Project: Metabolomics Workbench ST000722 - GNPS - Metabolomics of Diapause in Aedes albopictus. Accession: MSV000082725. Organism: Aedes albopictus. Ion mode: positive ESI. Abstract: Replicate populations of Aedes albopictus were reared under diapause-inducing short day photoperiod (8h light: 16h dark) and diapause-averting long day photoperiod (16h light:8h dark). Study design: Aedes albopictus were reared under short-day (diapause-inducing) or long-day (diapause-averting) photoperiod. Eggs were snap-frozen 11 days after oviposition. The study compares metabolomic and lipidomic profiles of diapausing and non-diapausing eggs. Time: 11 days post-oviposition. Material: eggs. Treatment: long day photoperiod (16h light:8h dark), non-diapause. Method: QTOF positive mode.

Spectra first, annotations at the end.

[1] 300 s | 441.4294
**above 50% of base peak** 423.4211 [C28H55O2+ loss of H2O]
**15-50%** 441.4323 [C28H57O3+ (precursor)]
**4-15%** 387.3925 / 405.4079 [C28H53O+ loss of 2 H2O]
**below 4%** 97.0989 / 127.1123 / 393.4074 / 424.4353
[2] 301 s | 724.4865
**above 50% of base peak** 724.4902 [C38H72NNaO8P+ (precursor)]
**4-15%** 541.4247 / 665.4152 [C35H63NaO8P+ loss of C3H9N]
**below 4%** 146.9817 [C2H5NaO4P+] / 519.4415 [C33H59O4+] / 722.1878
[3] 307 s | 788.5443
**above 50% of base peak** 599.5031 [C39H67O4+]
**15-50%** 788.5392 [C42H79NO10P+ (precursor)]
**4-15%** 603.5319 [C39H71O4+] / 771.5208 [C42H76O10P+ loss of NH3]
[4] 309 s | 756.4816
**above 50% of base peak** 756.4823 [C38H72NNaO10P+ (precursor)]
**4-15%** 184.0716 [C9H12O4+•] / 207.9969 [C3H8NNaO6P+] / 549.4879
**below 4%** 59.0637 / 366.3785 / 463.4013 / 571.4795 / 599.4930 / 615.4973 / 669.4444 / 696.5027 / 697.4639 / 721.5347 / 739.5588 / 754.0728
[5] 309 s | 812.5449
**above 50% of base peak** 623.5027
**15-50%** 812.5459 [C44H79NO10P+ (precursor)]
**4-15%** 339.2868 [C21H39O3+] / 795.5211
**below 4%** 754.5294
[6] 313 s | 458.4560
**above 50% of base peak** 423.4210 [C28H55O2+ loss of H2O + NH3] / 441.4300 [C28H57O3+ loss of NH3]
**15-50%** 387.4037 / 405.4100 [C28H53O+ loss of 2 H2O + NH3] / 458.4590 [C28H60NO3+ (precursor)]
**4-15%** 121.1008 [C9H13+] / 135.1166 [C10H15+] / 441.3938
**below 4%** 95.0855 / 109.0993 / 129.0540 / 149.1329 / 315.1837 / 423.3609 / 441.3517
[7] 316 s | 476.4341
**above 50% of base peak** 441.3922 [C27H53O4+ loss of H2O + NH3] / 476.4296 [C27H58NO5+ (precursor)]
**15-50%** 117.0535 [C5H9O3+] / 459.4026 [C27H55O5+ loss of NH3]
**4-15%** 381.3745 [C25H49O2+ loss of C2H9NO3] / 459.2769
**below 4%** 57.0351 / 97.0968 / 313.2676 / 459.4188
[8] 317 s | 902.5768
**above 50% of base peak** 625.5172
**15-50%** 885.5486 [C47H82O13P+ loss of NH3] / 902.5764 [C47H85NO13P+ (precursor)]
**4-15%** 339.2886 [C21H39O3+]
[9] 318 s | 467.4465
**above 50% of base peak** 449.4357 [C30H57O2+ loss of H2O] / 467.4458 [C30H59O3+ (precursor)]
**4-15%** 83.0859 [C6H11+] / 95.0849 [C7H11+] / 97.1007 [C7H13+] / 389.4156 [C28H53+ loss of C2H6O3] / 407.4260 [C28H55O+ loss of C2H4O2]
**below 4%** 55.0560 / 57.0719 / 67.0552 / 69.0706 [C5H9+] / 81.0705 [C6H9+] / 109.1006 [C8H13+] / 111.1159 [C8H15+] / 123.1167 [C9H15+] / 125.1313 / 137.1319 / 151.1470 / 431.4266
[10] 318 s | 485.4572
**above 50% of base peak** 449.4348 [C30H57O2+ loss of 2 H2O] / 467.4454 [C30H59O3+ loss of H2O]
**15-50%** 485.4551 [C30H61O4+ (precursor)]
**4-15%** 97.1010 [C7H13+] / 389.4108 / 407.4247 [C28H55O+ loss of C2H6O3]
**below 4%** 69.0713 / 81.0700 / 83.0858 / 95.0855 / 109.1014 / 111.1166 / 123.1163 / 125.1313 / 137.1314 / 431.4275 / 468.4494
[11] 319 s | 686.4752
**above 50% of base peak** 545.4562 [C35H61O4+] / 686.4749 [C37H69NO8P+ (precursor)]
**15-50%** 391.2843 [C24H39O4+]
**4-15%** 149.0224 [C8H5O3+] / 279.1592 [C16H23O4+]
[12] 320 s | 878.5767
**above 50% of base peak** 601.5184 [C39H69O4+]
**15-50%** 861.5503 [C45H82O13P+ loss of NH3]
**4-15%** 878.5771 [C45H85NO13P+ (precursor)]
[13] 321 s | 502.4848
**above 50% of base peak** 449.4357 [C30H57O2+ loss of 2 H2O + NH3] / 467.4469 [C30H59O3+ loss of H2O + NH3]
**15-50%** 485.4582 [C30H61O4+ loss of NH3]
**4-15%** 97.1012 [C7H13+] / 389.4148 [C28H53+] / 407.4247 [C28H55O+ loss of C2H9NO3] / 502.4851 [C30H64NO4+ (precursor)]
**below 4%** 83.0861 / 95.0857 / 111.1156
[14] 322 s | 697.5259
**above 50% of base peak** 697.5248 [C37H75N2NaO6P+ (precursor)]
**15-50%** 514.4599 / 638.4470 [C34H66NNaO6P+ loss of C3H9N]
**4-15%** 475.2981
**below 4%** 146.9832 / 363.1745 / 419.2347 / 474.4697 / 499.4597 / 679.5418 / 695.3192
[15] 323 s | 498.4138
**above 50% of base peak** 463.3777 [C29H51O4+ loss of H2O + NH3]
**15-50%** 165.0904 [C10H13O2+] / 193.0863 [C11H13O3+] / 498.4154 [C29H56NO5+ (precursor)]
**4-15%** 211.0950 [C11H15O4+] / 372.9698 / 449.4074 / 481.3838 / 481.4169
**below 4%** 121.1006 / 147.0785 / 149.0920 / 417.3641 / 419.4036 / 463.4476
[16] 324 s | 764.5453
**above 50% of base peak** 575.5024 [C37H67O4+]
**4-15%** 747.5166 [C40H76O10P+ loss of NH3] / 764.5421 [C40H79NO10P+ (precursor)]
**below 4%** 337.2737
[17] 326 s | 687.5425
**above 50% of base peak** 687.5433 [C38H76N2O6P+ (precursor)]
**15-50%** 184.0726 [C5H15NO4P+] / 546.4598
**4-15%** 391.2850 / 392.2882
**below 4%** 149.0214 / 150.0243 / 279.1607 / 280.1557 / 285.2322 / 337.2729 / 528.4617 / 545.4566 / 669.5355 [C38H74N2O5P+ loss of H2O] / 669.5572
[18] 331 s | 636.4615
**above 50% of base peak** 495.4392 [C31H59O4+] / 495.4967 / 636.4556 [C33H67NO8P+ (precursor)]
**below 4%** 477.4963 / 494.5183 / 619.4296
[19] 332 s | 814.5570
**above 50% of base peak** 625.5197
**15-50%** 756.5479 [C42H79NO8P+ loss of C2H2O2] / 814.5667 [C44H81NO10P+ (precursor)]
**4-15%** 184.0730 [C5H15NO4P+] / 339.2917 / 755.5432 / 797.5351 [C44H78O10P+ loss of NH3]
**below 4%** 629.5403 / 779.5140
[20] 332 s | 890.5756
**above 50% of base peak** 613.5201 [C40H69O4+]
**15-50%** 873.5511 [C46H82O13P+ loss of NH3] / 890.5779 [C46H85NO13P+ (precursor)]
**4-15%** 327.2904 [C20H39O3+]
[21] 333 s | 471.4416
**above 50% of base peak** 471.4386 [C29H59O4+ (precursor)]
**15-50%** 361.3817 [C26H49+] / 453.4273 [C29H57O3+ loss of H2O]
**4-15%** 69.0715 / 81.0704 [C6H9+] / 83.0868 / 93.0548 [C3H9O3+] / 95.0853 [C7H11+] / 97.1018 [C7H13+] / 111.1164 [C8H15+] / 123.1148 / 125.1323 [C9H17+] / 139.1507 / 379.3940 [C26H51O+ loss of C3H8O3]
**below 4%** 57.0703 [C4H9+] / 67.0568 / 109.1031 / 137.1306 / 249.2575 [C18H33+] / 305.3254 / 413.2661 / 469.9409
[22] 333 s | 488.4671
**above 50% of base peak** 471.4422 [C29H59O4+ loss of NH3]
**15-50%** 361.3829 [C26H49+] / 453.4317 [C29H57O3+ loss of H2O + NH3] / 488.4686 [C29H62NO4+ (precursor)]
**4-15%** 69.0715 / 83.0859 [C6H11+] / 95.0859 [C7H11+] / 97.1018 [C7H13+] / 111.1166 [C8H15+] / 125.1321 [C9H17+]
**below 4%** 55.0564 / 57.0719 / 81.0703 / 93.0554 / 109.1012 / 123.1152 / 137.1315 / 139.1478 / 151.1478 / 153.1620 / 379.3904 / 417.4080
[23] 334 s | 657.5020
**above 50% of base peak** 516.4778 [C34H62NO2+]
**15-50%** 206.1893 [C14H24N+]
[24] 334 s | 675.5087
**above 50% of base peak** 516.4764 [C34H62NO2+]
**15-50%** 206.1890 [C14H24N+] / 534.4872 [C34H64NO3+] / 657.4961 [C36H70N2O6P+ loss of H2O] / 675.5101 [C36H72N2O7P+ (precursor)]
**4-15%** 184.0720 [C5H15NO4P+]
**below 4%** 189.1621
[25] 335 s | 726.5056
**above 50% of base peak** 726.5054 [C38H74NNaO8P+ (precursor)]
**15-50%** 667.4316 [C35H65NaO8P+ loss of C3H9N]
**4-15%** 543.4384
**below 4%** 146.9814 [C2H5NaO4P+] / 521.4550

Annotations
1 (441.4294): The ion is C28H57O3+.
2 (724.4865): Likely formula C38H72NO8P ([M+Na]+, ion C38H72NNaO8P+). Likely class: Glycerophospholipids.
3 (788.5443): Likely formula C42H75O10P ([M+NH4]+, ion C42H79NO10P+). Likely class: Glycerophospholipids.
4 (756.4816): The ion is C38H72NNaO10P+. Likely class: Glycerophospholipids.
5 (812.5449): [M+NH4]+ of PG 38:6, C44H75O10P (rule-based lipid annotation).
6 (458.4560): The ion is C28H60NO3+. Confidence 1.00.
7 (476.4341): Likely formula C27H54O5 ([M+NH4]+, ion C27H58NO5+).
8 (902.5768): Likely formula C47H81O13P ([M+NH4]+, ion C47H85NO13P+). Likely class: Glycerophospholipids.
9 (467.4465): The ion is C30H59O3+. Likely class: Fatty Acyls. Confidence 0.98.
10 (485.4572): The ion is C30H61O4+. Likely class: Fatty Acyls. Confidence 0.99.
11 (686.4752): [M+H]+ of PE 32:3, C37H68NO8P (rule-based lipid annotation).
12 (878.5767): Likely formula C45H81O13P ([M+NH4]+, ion C45H85NO13P+). Likely class: Glycerophospholipids. Confidence 1.00.
13 (502.4848): Likely formula C30H60O4 ([M+NH4]+, ion C30H64NO4+).
14 (697.5259): Lipid SM 32:1;O2 (C37H75N2O6P, [M+Na]+); chains and positions are not fixed.
15 (498.4138): Likely formula C29H52O5 ([M+NH4]+, ion C29H56NO5+). Confidence 0.96.
16 (764.5453): Likely formula C40H75O10P ([M+NH4]+, ion C40H79NO10P+). Likely class: Glycerophospholipids.
17 (687.5425): Fragments are those of a sphingomyelin. Mass fits SM 33:2;O2, C38H75N2O6P, as [M+H]+.
18 (636.4615): Level 3: PE 28:0 | C33H66NO8P | [M+H]+.
19 (814.5570): The ion is C44H81NO10P+. Likely class: Glycerophospholipids.
20 (890.5756): Likely formula C46H81O13P ([M+NH4]+, ion C46H85NO13P+). Likely class: Glycerophospholipids.
21 (471.4416): The ion is C29H59O4+. Likely class: Glycerolipids. Confidence 0.90. Co-elutes with 22, which gives this ion as a fragment: possibly formed in the source.
22 (488.4671): Likely formula C29H58O4 ([M+NH4]+, ion C29H62NO4+). Confidence 0.99.
23 (657.5020): Likely formula C36H69N2O6P ([M+H]+, ion C36H70N2O6P+). Likely class: Organic phosphoric acids and derivatives. Confidence 0.95.
24 (675.5087): The ion is C36H72N2O7P+. Likely class: Organic phosphoric acids and derivatives.
25 (726.5056): Lipid PC 30:1 (C38H74NO8P, [M+Na]+); chains and positions are not fixed. Confidence 0.98.
